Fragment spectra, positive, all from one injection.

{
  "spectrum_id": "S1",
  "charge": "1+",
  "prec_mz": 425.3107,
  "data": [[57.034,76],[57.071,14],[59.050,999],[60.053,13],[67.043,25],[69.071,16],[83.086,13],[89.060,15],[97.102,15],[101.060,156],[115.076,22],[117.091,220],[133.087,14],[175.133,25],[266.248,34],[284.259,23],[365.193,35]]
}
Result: Assigned ions: 175.133 C9H19O3+, 117.091 C6H13O2+, 115.076 C6H11O2+, 89.060 C4H9O2+, 59.050 C3H7O+, 57.034 C3H5O+. [M+H]+, C21H44O8, CC(O)COC(C)COC(C)COC(C)COC(C)COC(C)COC(C)CO, PPG (7) [level 2]. (Organic oxygen compounds / Organooxygen compounds). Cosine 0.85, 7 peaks. tR 790 s.

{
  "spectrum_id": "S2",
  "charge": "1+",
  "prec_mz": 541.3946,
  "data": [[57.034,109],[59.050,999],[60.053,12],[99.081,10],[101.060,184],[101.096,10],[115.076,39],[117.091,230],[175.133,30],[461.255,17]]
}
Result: Peaks explained: 117.091 C6H13O2+, 59.050 C3H7O+, 57.034 C3H5O+. C27H56O10, seen as [M+H]+. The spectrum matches PPG (9), CC(O)COC(C)COC(C)COC(C)COC(C)COC(C)COC(C)COC(C)COC(C)CO (MSI level 2). (Organooxygen compounds). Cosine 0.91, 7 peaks. tR 791 s.

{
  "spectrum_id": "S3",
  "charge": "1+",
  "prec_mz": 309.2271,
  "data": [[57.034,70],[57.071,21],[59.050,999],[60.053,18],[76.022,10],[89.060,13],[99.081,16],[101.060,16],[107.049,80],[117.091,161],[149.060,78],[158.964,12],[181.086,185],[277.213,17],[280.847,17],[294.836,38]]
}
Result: Assigned ions: 117.091 C6H13O2+, 107.049 C7H7O+, 59.050 C3H7O+. C15H33O6+; most likely C15H32O6 as [M+H]+. No structure assigned. Class: Organooxygen compounds. Confidence 0.99. tR 792 s.
Possible structures for C15H32O6 [M+H]+ (probability): PPG (5), CC(O)COC(C)COC(C)COC(C)COC(C)CO (0.14); CC(O)COCC(C)OC(C)COCC(C)OC(C)CO (0.05); none of these (0.81)

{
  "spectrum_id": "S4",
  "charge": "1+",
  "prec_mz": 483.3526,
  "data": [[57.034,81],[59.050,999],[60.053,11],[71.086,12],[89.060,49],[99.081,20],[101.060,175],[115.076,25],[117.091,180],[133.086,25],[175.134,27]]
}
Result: Peaks explained: 117.091 C6H13O2+, 59.050 C3H7O+. PPG (8), C24H50O9, [M+H]+, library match (level 2). SMILES O(CC(C)OCC(C)OCC(C)OCC(C)O)C(C)COC(C)COC(C)COC(C)CO. Class: Organic oxygen compounds / Organooxygen compounds. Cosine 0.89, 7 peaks. tR 793 s.

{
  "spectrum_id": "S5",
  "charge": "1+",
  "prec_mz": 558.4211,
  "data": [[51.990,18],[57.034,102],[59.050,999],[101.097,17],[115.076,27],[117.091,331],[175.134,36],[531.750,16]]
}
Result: Fragment formulas: 117.091 C6H13O2+, 59.050 C3H7O+, 57.034 C3H5O+. PPG (9), CC(O)COC(C)COC(C)COC(C)COC(C)COC(C)COC(C)COC(C)COC(C)CO or a close isomer (C27H56O10, [M+NH4]+). Class: Organooxygen compounds. Confidence 0.93. tR 793 s.
Possible structures for C27H56O10 [M+NH4]+ (probability): PPG (9), CC(O)COC(C)COC(C)COC(C)COC(C)COC(C)COC(C)COC(C)COC(C)CO (0.49); none of these (0.51)

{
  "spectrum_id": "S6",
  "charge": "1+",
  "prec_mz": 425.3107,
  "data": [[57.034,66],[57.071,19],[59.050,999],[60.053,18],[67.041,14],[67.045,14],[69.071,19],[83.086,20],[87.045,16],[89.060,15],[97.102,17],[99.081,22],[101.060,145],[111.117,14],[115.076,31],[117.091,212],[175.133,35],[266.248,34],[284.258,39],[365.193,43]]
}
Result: Main product ions: 117.091 C6H13O2+, 59.050 C3H7O+, 57.034 C3H5O+. Level 2: PPG (7) | C21H44O8 | [M+H]+ | CC(O)COC(C)COC(C)COC(C)COC(C)COC(C)COC(C)CO. Class: Organic oxygen compounds / Organooxygen compounds. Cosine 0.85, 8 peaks. tR 795 s.

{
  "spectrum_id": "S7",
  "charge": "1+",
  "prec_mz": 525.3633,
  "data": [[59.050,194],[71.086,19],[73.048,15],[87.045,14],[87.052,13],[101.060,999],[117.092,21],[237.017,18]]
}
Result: Fragments: 101.060 C5H9O2+, 59.050 C3H7O+. Ion formula C26H53O10+; adduct and structure open. Confidence 0.94. tR 795 s.

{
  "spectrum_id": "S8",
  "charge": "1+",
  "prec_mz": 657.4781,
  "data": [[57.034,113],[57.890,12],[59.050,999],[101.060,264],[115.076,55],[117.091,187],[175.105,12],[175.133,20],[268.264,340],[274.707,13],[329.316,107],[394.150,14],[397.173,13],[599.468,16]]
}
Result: Best structure, with high confidence: PPG (11), CC(O)COC(C)COC(C)COC(C)COC(C)COC(C)COC(C)COC(C)COC(C)COC(C)COC(C)CO (C33H68O12, [M+H]+). Class: Organooxygen compounds. Confidence 0.92. tR 796 s.
Possible structures for C33H68O12 [M+H]+ (probability): PPG (11), CC(O)COC(C)COC(C)COC(C)COC(C)COC(C)COC(C)COC(C)COC(C)COC(C)COC(C)CO (0.92); none of these (0.08)

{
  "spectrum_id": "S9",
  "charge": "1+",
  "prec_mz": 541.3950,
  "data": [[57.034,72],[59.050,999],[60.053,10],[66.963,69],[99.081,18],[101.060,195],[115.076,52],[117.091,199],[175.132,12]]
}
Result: Fragment formulas: 117.091 C6H13O2+, 115.076 C6H11O2+, 59.050 C3H7O+, 57.034 C3H5O+. Neutral formula C27H56O10 ([M+H]+); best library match PPG (9), SMILES CC(O)COC(C)COC(C)COC(C)COC(C)COC(C)COC(C)COC(C)COC(C)CO. Class: Organic oxygen compounds / Organooxygen compounds. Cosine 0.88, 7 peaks. tR 797 s.

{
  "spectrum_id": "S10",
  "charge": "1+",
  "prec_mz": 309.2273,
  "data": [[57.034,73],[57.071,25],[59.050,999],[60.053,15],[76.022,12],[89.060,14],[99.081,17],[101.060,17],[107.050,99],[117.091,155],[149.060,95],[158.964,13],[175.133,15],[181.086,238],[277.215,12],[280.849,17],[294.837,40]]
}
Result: Main product ions: 117.091 C6H13O2+, 107.050 C7H7O+, 59.050 C3H7O+, 57.034 C3H5O+. C15H33O6+; most likely C15H32O6 as [M+H]+. No structure assigned. Class: Organooxygen compounds. Confidence 0.99. tR 798 s.
Possible structures for C15H32O6 [M+H]+ (probability): PPG (5), CC(O)COC(C)COC(C)COC(C)COC(C)CO (0.14); CC(O)COCC(C)OC(C)COCC(C)OC(C)CO (0.05); none of these (0.81)

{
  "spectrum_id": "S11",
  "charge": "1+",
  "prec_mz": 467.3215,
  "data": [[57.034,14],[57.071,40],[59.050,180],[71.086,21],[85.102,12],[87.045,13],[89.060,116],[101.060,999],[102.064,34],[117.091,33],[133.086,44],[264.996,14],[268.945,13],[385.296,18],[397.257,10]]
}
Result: Peaks explained: 133.086 C6H13O3+, 101.060 C5H9O2+, 89.060 C4H9O2+, 59.050 C3H7O+, 57.071 C4H9+. Ion formula C23H47O9+; adduct and structure open. Confidence 0.98. tR 798 s.

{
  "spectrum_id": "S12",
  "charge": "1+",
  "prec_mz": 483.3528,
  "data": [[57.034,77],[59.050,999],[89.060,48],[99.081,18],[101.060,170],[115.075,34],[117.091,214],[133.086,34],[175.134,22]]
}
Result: Main product ions: 117.091 C6H13O2+, 115.075 C6H11O2+, 59.050 C3H7O+, 57.034 C3H5O+. Neutral formula C24H50O9 ([M+H]+); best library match PPG (8), SMILES O(CC(C)OCC(C)OCC(C)O)C(C)COC(C)COC(C)COC(C)COC(C)CO. (Organic oxygen compounds > Organooxygen compounds). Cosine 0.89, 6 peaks. tR 799 s.

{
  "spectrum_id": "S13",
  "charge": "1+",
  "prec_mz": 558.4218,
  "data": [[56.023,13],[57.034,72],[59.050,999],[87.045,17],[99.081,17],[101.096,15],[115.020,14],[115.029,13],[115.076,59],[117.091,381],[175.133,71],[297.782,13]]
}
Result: Assigned ions: 117.091 C6H13O2+, 59.050 C3H7O+, 57.034 C3H5O+. PPG (9), CC(O)COC(C)COC(C)COC(C)COC(C)COC(C)COC(C)COC(C)COC(C)CO or a close isomer (C27H56O10, [M+NH4]+). Class: Organooxygen compounds. Confidence 0.93. tR 799 s.
Possible structures for C27H56O10 [M+NH4]+ (probability): PPG (9), CC(O)COC(C)COC(C)COC(C)COC(C)COC(C)COC(C)COC(C)COC(C)CO (0.49); none of these (0.51)

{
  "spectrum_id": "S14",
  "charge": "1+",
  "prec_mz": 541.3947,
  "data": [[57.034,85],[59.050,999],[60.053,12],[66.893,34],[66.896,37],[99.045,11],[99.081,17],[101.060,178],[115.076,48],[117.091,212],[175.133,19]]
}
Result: Assigned ions: 175.133 C9H19O3+, 117.091 C6H13O2+, 115.076 C6H11O2+, 99.081 C6H11O+, 59.050 C3H7O+, 57.034 C3H5O+. [M+H]+, C27H56O10, CC(O)COC(C)COC(C)COC(C)COC(C)COC(C)COC(C)COC(C)COC(C)CO, PPG (9) [level 2]. Compound class: Organooxygen compounds. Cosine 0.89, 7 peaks. tR 802 s.

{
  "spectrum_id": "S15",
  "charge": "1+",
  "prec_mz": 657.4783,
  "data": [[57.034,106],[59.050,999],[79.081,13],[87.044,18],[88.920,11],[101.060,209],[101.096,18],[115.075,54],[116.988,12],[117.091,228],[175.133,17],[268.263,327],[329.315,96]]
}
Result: Main product ions: 117.091 C6H13O2+, 115.075 C6H11O2+, 101.060 C5H9O2+, 59.050 C3H7O+, 57.034 C3H5O+. Best structure, with high confidence: PPG (11), CC(O)COC(C)COC(C)COC(C)COC(C)COC(C)COC(C)COC(C)COC(C)COC(C)COC(C)CO (C33H68O12, [M+H]+). Class: Organooxygen compounds. Confidence 0.92. tR 802 s.
Possible structures for C33H68O12 [M+H]+ (probability): PPG (11), CC(O)COC(C)COC(C)COC(C)COC(C)COC(C)COC(C)COC(C)COC(C)COC(C)COC(C)CO (0.92); none of these (0.08)

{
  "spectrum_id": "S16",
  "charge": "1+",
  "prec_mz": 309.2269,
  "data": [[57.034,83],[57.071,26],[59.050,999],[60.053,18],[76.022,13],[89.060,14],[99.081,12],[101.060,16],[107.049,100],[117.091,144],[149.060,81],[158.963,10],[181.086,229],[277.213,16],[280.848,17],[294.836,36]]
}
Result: Peaks explained: 117.091 C6H13O2+, 107.049 C7H7O+, 59.050 C3H7O+. C15H33O6+; most likely C15H32O6 as [M+H]+. No structure assigned. Class: Organooxygen compounds. Confidence 0.99. tR 804 s.
Possible structures for C15H32O6 [M+H]+ (probability): PPG (5), CC(O)COC(C)COC(C)COC(C)COC(C)CO (0.14); CC(O)COCC(C)OC(C)COCC(C)OC(C)CO (0.05); none of these (0.81)

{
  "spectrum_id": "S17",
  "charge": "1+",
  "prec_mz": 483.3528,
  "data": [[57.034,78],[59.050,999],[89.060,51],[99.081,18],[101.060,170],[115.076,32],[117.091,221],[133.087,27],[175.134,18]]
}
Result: Peaks explained: 117.091 C6H13O2+, 59.050 C3H7O+. C24H50O9, seen as [M+H]+. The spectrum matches PPG (8), CC(O)COC(C)COC(C)COC(C)COC(C)COC(C)COC(C)COC(C)CO (MSI level 2). Compound class: Organic oxygen compounds > Organooxygen compounds. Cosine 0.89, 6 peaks. tR 804 s.

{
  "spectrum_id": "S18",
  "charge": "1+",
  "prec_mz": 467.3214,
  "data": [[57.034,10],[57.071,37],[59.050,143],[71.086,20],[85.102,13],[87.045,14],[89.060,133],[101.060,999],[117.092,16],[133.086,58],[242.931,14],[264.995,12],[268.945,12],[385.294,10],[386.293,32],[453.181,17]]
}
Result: Assigned ions: 101.060 C5H9O2+, 89.060 C4H9O2+, 59.050 C3H7O+. C23H47O9+; most likely C23H46O9 as [M+H]+. No structure assigned. Confidence 0.97. tR 805 s.
Possible structures for C23H46O9 [M+H]+ (probability): CC(=O)OC(C)COC(C)COC(C)COC(C)COC(C)COC(C)COC(C)CO (in silico) (0.10); CC(=O)OCC(C)OCC(C)OCC(C)OCC(C)OCC(C)OCC(C)OCC(C)O (in silico) (0.04); none of these (0.86)

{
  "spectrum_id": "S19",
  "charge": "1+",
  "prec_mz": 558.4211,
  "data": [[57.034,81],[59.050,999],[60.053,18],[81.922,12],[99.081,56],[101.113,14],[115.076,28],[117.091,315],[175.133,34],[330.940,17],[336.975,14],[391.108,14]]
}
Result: Peaks explained: 117.091 C6H13O2+, 59.050 C3H7O+. PPG (9), CC(O)COC(C)COC(C)COC(C)COC(C)COC(C)COC(C)COC(C)COC(C)CO or a close isomer (C27H56O10, [M+NH4]+). Class: Organooxygen compounds. Confidence 0.93. tR 805 s.
Possible structures for C27H56O10 [M+NH4]+ (probability): PPG (9), CC(O)COC(C)COC(C)COC(C)COC(C)COC(C)COC(C)COC(C)COC(C)CO (0.49); none of these (0.51)

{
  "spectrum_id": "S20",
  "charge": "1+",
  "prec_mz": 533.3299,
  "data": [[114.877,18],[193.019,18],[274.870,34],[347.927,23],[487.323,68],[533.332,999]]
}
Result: Unassigned. tR 805 s.

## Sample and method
Organism or sample type: Bathymodiolus brooksi
Mass spectrometer: Q Exactive
Preparation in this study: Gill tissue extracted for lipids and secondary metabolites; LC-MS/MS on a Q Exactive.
Sample: material: gill tissue
Project: Bathymodiolus comp
Repository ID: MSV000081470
